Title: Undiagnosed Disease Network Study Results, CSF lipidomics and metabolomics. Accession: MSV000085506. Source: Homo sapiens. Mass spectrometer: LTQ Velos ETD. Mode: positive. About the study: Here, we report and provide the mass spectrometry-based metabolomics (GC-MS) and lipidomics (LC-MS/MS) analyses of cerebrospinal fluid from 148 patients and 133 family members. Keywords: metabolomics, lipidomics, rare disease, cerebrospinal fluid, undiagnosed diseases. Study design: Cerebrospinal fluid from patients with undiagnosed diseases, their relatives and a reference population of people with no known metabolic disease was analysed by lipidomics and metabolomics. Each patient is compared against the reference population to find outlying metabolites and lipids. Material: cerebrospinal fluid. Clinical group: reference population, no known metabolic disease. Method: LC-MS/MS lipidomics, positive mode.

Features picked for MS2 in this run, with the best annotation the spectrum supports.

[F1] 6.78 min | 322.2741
287.237:100[C20H31O+ (loss of H2O + NH3)] 305.248:46[C20H33O2+ (loss of NH3)] 269.227:18[C20H29+ (loss of 2 H2O + NH3)] 181.120:16 182.123:5 182.140:3
The ion is C20H36NO2+.

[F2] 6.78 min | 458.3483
315.181:100[C16H27O6+ (loss of C9H21N)] 133.086:81 165.091:79[C10H13O2+] 121.065:65[C8H9O+] 291.232:48 209.117:35[C12H17O3+] 247.206:33[C17H27O+] 177.112:15 147.081:11[C10H11O+] 227.128:11[C12H19O4+]
C25H48NO6+; most likely C25H44O6 as [M+NH4]+. No structure assigned. Likely class: Benzene and substituted derivatives.
Chance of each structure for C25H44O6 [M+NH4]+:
  43% CCCCCCC(C)(C)c1ccc(OCCOCCOCCOCCOCCO)cc1
  11% CCCCCCCCCc1ccc(OCCOCCOCCOCCOCCO)cc1
  4% CCCCCC(C)(CC)c1ccc(OCCOCCOCCOCCOCCO)cc1
  4% CCC(C)CCC(CC)c1ccc(OCCOCCOCCOCCOCCO)cc1
  38% not listed

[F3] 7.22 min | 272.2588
255.232:100[C16H31O2+ (loss of NH3)] 272.259:99[C16H34NO2+ (precursor)] 254.248:27[C16H32NO+ (loss of H2O)] 211.206:15[C14H27O+ (loss of C2H7NO)] 95.085:13[C7H11+ (loss of C9H23NO2)] 109.101:10[C8H13+ (loss of C8H21NO2)] 123.117:6[C9H15+ (loss of C7H19NO2)] 111.117:5[C8H15+ (loss of C8H19NO2)] 137.133:4
Tentative: Myristoyl Ethanolamide (C16H33NO2, [M+H]+), C(=O)(CCCCCCCCCCCCC)NCCO, or a close isomer. The spectrum does not place double bonds or branches.

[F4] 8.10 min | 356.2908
146.093:100[C5H12N3O2+] 356.292:73[C19H38N3O3+ (precursor)] 104.071:12[C4H10NO2+] 128.082:6[C5H10N3O+] 228.233:3
C19H38N3O3+; most likely C19H37N3O3 as [M+H]+. No structure assigned.
Chance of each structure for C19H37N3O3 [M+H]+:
  15% CCCCCCCCCCCCCC(=O)NC(=N)N(C)CC(=O)OC (in silico)
  85% not listed

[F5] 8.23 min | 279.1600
149.024:100[C8H5O3+ (loss of C8H18O)] 279.157:5[C16H23O4+ (precursor)]
C16H23O4+; most likely C16H22O4 as [M+H]+. No structure assigned. Likely class: Benzene and substituted derivatives.
Chance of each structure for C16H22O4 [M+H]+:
  20% Octyl hydrogen phthalate, CCCCCCCCOC(=O)c1ccccc1C(=O)O
  6% Diisobutyl phthalate, CC(C)COC(=O)c1ccccc1C(=O)OCC(C)C
  6% Dibutyl phthalate, CCCCOC(=O)c1ccccc1C(=O)OCCCC
  68% not listed

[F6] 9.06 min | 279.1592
149.024:100[C8H5O3+ (loss of C8H18O)] 279.157:6[C16H23O4+ (precursor)]
C16H23O4+; most likely C16H22O4 as [M+H]+. No structure assigned. Likely class: Benzene and substituted derivatives.
Chance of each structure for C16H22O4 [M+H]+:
  30% Dibutyl phthalate, CCCCOC(=O)c1ccccc1C(=O)OCCCC
  6% Octyl hydrogen phthalate, CCCCCCCCOC(=O)c1ccccc1C(=O)O
  4% Diisobutyl phthalate, CC(C)COC(=O)c1ccccc1C(=O)OCC(C)C
  60% not listed

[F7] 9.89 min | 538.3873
184.074:100[C5H15NO4P+] 104.107:47[C5H14NO+] 538.389:29[C27H57NO7P+ (precursor)] 520.378:14[C27H55NO6P+ (loss of H2O)] 355.322:4 258.111:3
Lipid: LPC 19:0 (C27H56NO7P, [M+H]+).

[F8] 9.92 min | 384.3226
146.093:100[C5H12N3O2+] 384.323:73[C21H42N3O3+ (precursor)] 104.071:12[C4H10NO2+] 128.082:6[C5H10N3O+] 256.264:3
C21H42N3O3+; most likely C21H41N3O3 as [M+H]+. No structure assigned. Likely class: Carboxylic acids and derivatives.
Chance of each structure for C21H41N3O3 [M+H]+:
  15% CCCCCCCCCCCCCCCC(=O)NC(=N)N(C)CC(=O)OC (in silico)
  85% not listed

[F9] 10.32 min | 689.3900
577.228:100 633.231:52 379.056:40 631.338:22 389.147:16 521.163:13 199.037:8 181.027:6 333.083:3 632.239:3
Unassigned.

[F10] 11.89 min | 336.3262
319.300:100[C22H39O+ (loss of NH3)] 336.327:87[C22H42NO+ (precursor)] 301.290:52[C22H37+ (loss of H2O + NH3)] 95.085:17[C7H11+] 109.101:16[C8H13+] 123.117:14[C9H15+] 97.101:11[C7H13+] 135.117:11[C10H15+] 149.133:9[C11H17+ (loss of C11H25NO)] 114.091:9[C6H12NO+]
The ion is C22H42NO+.

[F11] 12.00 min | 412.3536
146.093:100[C5H12N3O2+] 412.354:89[C23H46N3O3+ (precursor)] 104.071:12[C4H10NO2+] 128.082:6[C5H10N3O+] 284.295:4
C23H46N3O3+; most likely C23H45N3O3 as [M+H]+. No structure assigned.
Chance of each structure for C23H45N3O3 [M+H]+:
  13% CCCCCCCCCCCCCCCCCC(=O)NC(=N)N(C)CC(=O)OC (in silico)
  3% CCCCCCCCCCCCCCCCCC(=O)N(CCCC(=O)O)C(=N)N (in silico)
  84% not listed

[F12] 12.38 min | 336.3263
319.300:100[C22H39O+ (loss of NH3)] 336.327:87[C22H42NO+ (precursor)] 301.290:58[C22H37+ (loss of H2O + NH3)] 109.101:20[C8H13+] 95.085:16[C7H11+] 123.117:14[C9H15+] 97.101:11[C7H13+] 135.117:10[C10H15+] 114.091:10[C6H12NO+] 128.107:9[C7H14NO+]
The ion is C22H42NO+.

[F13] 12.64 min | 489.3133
377.188:100[C21H30O4P+ (loss of C8H16)] 433.251:26[C25H38O4P+ (loss of C4H8)] 321.126:20[C17H22O4P+ (loss of C12H24)]
C29H46O4P+; most likely C29H45O4P as [M+H]+. No structure assigned.
Chance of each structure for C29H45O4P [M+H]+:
  37% bis(2,4-ditert-butylphenyl) methyl phosphate, COP(=O)(Oc1ccc(C(C)(C)C)cc1C(C)(C)C)Oc1ccc(C(C)(C)C)cc1C(C)(C)C
  63% not listed

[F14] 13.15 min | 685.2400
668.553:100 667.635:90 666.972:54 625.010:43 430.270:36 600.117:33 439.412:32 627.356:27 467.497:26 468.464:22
Not annotated.

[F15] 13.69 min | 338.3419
338.342:100[C22H44NO+ (precursor)] 321.316:38[C22H41O+ (loss of NH3)] 303.305:36[C22H39+ (loss of H2O + NH3)] 97.101:16[C7H13+] 135.117:13[C10H15+] 149.133:11[C11H17+ (loss of C11H27NO)] 111.117:11[C8H15+] 114.091:11[C6H12NO+] 95.085:9 109.101:9[C8H13+]
[M+H]+ of FA 22:1 amide, C22H43NO; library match, given at the level the spectrum supports. Compound class: fatty acid amide.

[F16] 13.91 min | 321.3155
321.316:100[C22H41O+ (precursor)] 303.305:20[C22H39+ (loss of H2O)] 97.101:11[C7H13+] 109.101:9[C8H13+] 95.085:8[C7H11+] 111.117:8[C8H15+] 123.117:6[C9H15+ (loss of C13H26O)] 135.117:6[C10H15+ (loss of C12H26O)] 149.133:4[C11H17+ (loss of C11H24O)] 121.101:4[C9H13+]
Level 3: related to the [M+H-H2O]+ ion of Lactobacillic acid, CCCCCCC1CC1CCCCCCCCCC(=O)O, with +C3H6 (+42.0470 Da). Ion formula C22H41O+.

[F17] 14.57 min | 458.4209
458.421:100[C27H56NO4+ (precursor)] 174.149:98[C9H20NO2+] 325.311:55[C21H41O2+ (loss of C6H15NO2)] 156.139:15[C9H18NO+] 440.411:6[C27H54NO3+ (loss of H2O)]
C27H56NO4+; most likely C27H55NO4 as [M+H]+. No structure assigned. Likely class: Fatty Acyls.
Chance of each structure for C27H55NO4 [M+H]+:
  10% CCCCCCCCCCCCCCCCCC(=O)OC(C)CN(CC(C)O)CC(C)O (in silico)
  90% not listed

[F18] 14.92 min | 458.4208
458.421:100[C27H56NO4+ (precursor)] 174.149:79[C9H20NO2+] 325.311:63[C21H41O2+ (loss of C6H15NO2)] 156.139:13[C9H18NO+] 440.410:5[C27H54NO3+ (loss of H2O)]
C27H56NO4+; most likely C27H55NO4 as [M+H]+. No structure assigned. Likely class: Fatty Acyls.
Chance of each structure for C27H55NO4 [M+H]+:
  10% CCCCCCCCCCCCCCCCCC(=O)OC(C)CN(CC(C)O)CC(C)O (in silico)
  90% not listed

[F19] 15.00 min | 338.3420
338.342:100[C22H44NO+ (precursor)] 321.316:35[C22H41O+ (loss of NH3)] 303.305:35[C22H39+ (loss of H2O + NH3)] 97.101:16[C7H13+] 111.117:13[C8H15+] 135.117:13[C10H15+] 149.133:11[C11H17+ (loss of C11H27NO)] 114.091:11[C6H12NO+] 95.085:10 128.107:9[C7H14NO+]
Lipid FA 22:1 amide (C22H43NO, [M+H]+), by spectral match. Belongs to fatty acid amide.

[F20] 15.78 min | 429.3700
429.373:100[C29H49O2+ (precursor)] 165.091:88[C10H13O2+] 163.112:18[C11H15O+] 341.018:13 205.123:12[C13H17O2+] 219.138:10[C14H19O2+] 359.029:8 191.107:8[C12H15O2+] 177.091:7[C11H13O2+] 401.342:6[C27H45O2+ (loss of C2H4)]
The ion is C29H49O2+. Likely class: Prenol lipids.
Chance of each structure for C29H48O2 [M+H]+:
  26% Cc1c(C)c2c(c(C)c1O)CCC(C)(C=CCC(C)CCCC(C)CCCC(C)C)O2
  74% not listed

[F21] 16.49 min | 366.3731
366.374:100[C24H48NO+ (precursor)] 349.347:42[C24H45O+ (loss of NH3)] 331.337:38[C24H43+ (loss of H2O + NH3)] 97.101:19[C7H13+] 135.117:16[C10H15+] 111.117:15[C8H15+] 114.091:13[C6H12NO+] 149.133:13[C11H17+] 95.086:13[C7H11+] 109.101:12[C8H13+]
C24H48NO+; most likely C24H47NO as [M+H]+. No structure assigned. Likely class: Fatty Acyls.

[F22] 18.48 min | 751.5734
568.507:100 692.501:38[C38H72NNaO6P+ (loss of C3H9N)] 146.982:11[C2H5NaO4P+] 751.574:3[C41H81N2NaO6P+ (precursor)]
[M+Na]+ of SM 36:2;O2, C41H81N2O6P.

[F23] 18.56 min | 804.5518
621.486:100 146.982:45[C2H5NaO4P+] 599.505:16 745.479:13[C41H71NaO8P+ (loss of C3H9N)] 313.274:9[C19H37O3+] 489.239:5[C25H39NaO6P+]
C44H80NNaO8P+; most likely C44H80NO8P as [M+Na]+. No structure assigned.

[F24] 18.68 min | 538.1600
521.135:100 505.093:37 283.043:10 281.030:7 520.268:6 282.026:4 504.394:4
No annotation.

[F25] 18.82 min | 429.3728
165.091:100[C10H13O2+] 429.374:55[C29H49O2+ (precursor)] 163.112:18[C11H15O+] 205.123:14[C13H17O2+] 191.107:11[C12H15O2+] 219.139:11[C14H19O2+] 177.091:9[C11H13O2+] 233.154:6[C15H21O2+ (loss of C14H28)] 149.096:6[C10H13O+] 401.343:6[C27H45O2+ (loss of C2H4)]
The ion is C29H49O2+.

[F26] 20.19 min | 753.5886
570.523:100 694.517:35[C38H74NNaO6P+ (loss of C3H9N)] 146.982:14[C2H5NaO4P+] 571.526:7 530.531:3
[M+Na]+ of SM 36:1;O2, C41H83N2O6P.

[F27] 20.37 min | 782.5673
146.982:100[C2H5NaO4P+] 599.503:70 577.520:53 723.495:17[C39H73NaO8P+ (loss of C3H9N)] 467.254:6[C23H41NaO6P+] 782.569:6[C42H82NNaO8P+ (precursor)] 265.253:3
[M+Na]+ of PC 34:1, C42H82NO8P.

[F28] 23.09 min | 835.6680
652.601:100 776.594:30[C44H84NNaO6P+ (loss of C3H9N)] 146.982:10[C2H5NaO4P+] 612.609:3
[M+Na]+ of SM 42:2;O2, C47H93N2O6P.

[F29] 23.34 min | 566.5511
282.280:100[C18H36NO+] 310.311:69[C20H40NO+] 300.290:36[C18H38NO2+] 328.322:23[C20H42NO2+] 283.263:4[C18H35O2+]
C36H72NO3+; most likely C36H71NO3 as [M+H]+. No structure assigned. Likely class: Fatty Acyls.
Chance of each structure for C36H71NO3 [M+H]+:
  6% N-hexadecanoyl-N-(2-hydroxyethyl)octadecanamide, CCCCCCCCCCCCCCCCCC(=O)N(CCO)C(=O)CCCCCCCCCCCCCCC
  3% CCCCCCCCCCCCCCCCCC(=O)NCCOC(=O)CCCCCCCCCCCCCCC (in silico)
  3% CCCCCCCCCCCCCCCCCC(=O)OCCNC(=O)CCCCCCCCCCCCCCC (in silico)
  88% not listed

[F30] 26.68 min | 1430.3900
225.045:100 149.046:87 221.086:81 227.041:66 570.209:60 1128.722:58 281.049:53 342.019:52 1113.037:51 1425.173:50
No annotation.

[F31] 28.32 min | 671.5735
303.230:100 671.575:88[C45H76NaO2+ (precursor)] 369.352:15 304.233:10 161.133:5[C12H17+] 147.117:5
Tentative: CE 18:2 (C45H76O2, [M+Na]+). Class: cholesteryl ester.

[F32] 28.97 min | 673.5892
305.246:100 673.591:83[C45H78NaO2+ (precursor)] 369.352:31 161.133:9[C12H17+] 147.117:9[C11H15+] 175.148:5[C13H19+] 135.117:5[C10H15+] 149.133:5[C11H17+] 243.211:4 109.101:3
C45H78NaO2+; most likely C45H78O2 as [M+Na]+. No structure assigned. Likely class: Steroids and steroid derivatives.
